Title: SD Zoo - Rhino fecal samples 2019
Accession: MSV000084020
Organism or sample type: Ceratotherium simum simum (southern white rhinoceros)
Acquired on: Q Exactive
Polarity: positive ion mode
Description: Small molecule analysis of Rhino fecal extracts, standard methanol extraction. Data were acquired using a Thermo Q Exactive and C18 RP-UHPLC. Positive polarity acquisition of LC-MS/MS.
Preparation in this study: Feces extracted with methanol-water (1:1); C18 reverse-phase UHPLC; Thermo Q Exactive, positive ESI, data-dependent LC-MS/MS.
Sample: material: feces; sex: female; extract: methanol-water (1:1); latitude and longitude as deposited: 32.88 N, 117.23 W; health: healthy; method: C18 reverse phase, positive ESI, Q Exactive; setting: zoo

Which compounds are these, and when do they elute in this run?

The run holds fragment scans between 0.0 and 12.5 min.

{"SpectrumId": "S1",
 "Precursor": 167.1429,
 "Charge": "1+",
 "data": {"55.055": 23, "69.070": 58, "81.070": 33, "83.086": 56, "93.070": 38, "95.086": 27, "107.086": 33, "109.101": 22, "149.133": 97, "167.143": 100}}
Level 3: related to the [M+H-2H2O]+ ion of 12-Hydroxy lauric acid, O=C(O)CCCCCCCCCCCO, with -CH2 (-14.0157 Da). (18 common, 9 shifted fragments) That gives C11H19O+. The link is tentative. RT 4.5 min.
Fragment ions: 55.055 = C4H7+ | 69.070 = C5H9+ (C6H10O lost) | 81.070 = C6H9+ (C5H10O lost) | 83.086 = C6H11+ (C5H8O lost) | 93.070 = C7H9+ (C4H10O lost) | 95.086 = C7H11+ (C4H8O lost) | 107.086 = C8H11+ (C3H8O lost) | 109.101 = C8H13+ (C3H6O lost) | 149.133 = C11H17+ (H2O lost) | 167.143 = C11H19O+ (precursor)

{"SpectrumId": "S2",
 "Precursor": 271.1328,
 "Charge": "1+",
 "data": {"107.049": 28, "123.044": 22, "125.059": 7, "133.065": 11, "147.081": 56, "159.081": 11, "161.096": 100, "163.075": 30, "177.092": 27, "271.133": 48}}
Composition C17H19O3+; not identified further. Estimated probability 1.00. RT 3.5 min.
Fragment ions: 107.049 = C7H7O+ | 123.044 = C7H7O2+ | 125.059 = C7H9O2+ | 133.065 = C9H9O+ | 147.081 = C10H11O+ | 159.081 = C11H11O+ | 161.096 = C11H13O+ | 163.075 = C10H11O2+ | 177.092 = C11H13O2+ (C6H6O lost) | 271.133 = C17H19O3+ (precursor)

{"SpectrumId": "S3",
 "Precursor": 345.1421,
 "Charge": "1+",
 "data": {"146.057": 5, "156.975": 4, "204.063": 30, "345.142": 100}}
Composition C16H22N2NaO5+; not identified further. Estimated probability 0.96. RT 2.8 min.
Fragment ions: 146.057 = C7H9NNaO+ | 204.063 = C9H11NNaO3+ | 345.142 = C16H22N2NaO5+ (precursor)

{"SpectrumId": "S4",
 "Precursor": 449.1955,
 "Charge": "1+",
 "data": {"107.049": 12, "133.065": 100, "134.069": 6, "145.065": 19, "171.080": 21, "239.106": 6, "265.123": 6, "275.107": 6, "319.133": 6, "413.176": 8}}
Ion C27H29O6+, likely [M+H]+ of C27H28O6; structure open. Estimated probability 0.90. RT 4.1 min.
Fragment ions: 107.049 = C7H7O+ | 133.065 = C9H9O+ | 145.065 = C10H9O+ | 171.080 = C12H11O+ | 239.106 = C16H15O2+ | 265.123 = C18H17O2+ | 275.107 = C19H15O2+ | 319.133 = C21H19O3+

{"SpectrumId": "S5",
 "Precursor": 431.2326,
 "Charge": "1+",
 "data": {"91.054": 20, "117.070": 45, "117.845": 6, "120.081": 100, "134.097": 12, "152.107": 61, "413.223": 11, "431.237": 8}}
Ion C27H31N2O3+, likely [M+H]+ of C27H30N2O3; structure open. Estimated probability 0.99. RT 5.2 min.
Fragment ions: 91.054 = C7H7+ | 117.070 = C9H9+ | 120.081 = C8H10N+ | 134.097 = C9H12N+ | 152.107 = C9H14NO+ | 413.223 = C27H29N2O2+ (H2O lost) | 431.237 = C27H31N2O3+ (precursor)
Possible structures for C27H30N2O3 [M+H]+ (probability): O=C(CCc1ccccc1)NC(Cc1ccccc1)C(=O)NC(CO)Cc1ccccc1 (in silico) 0.23 | other 0.77
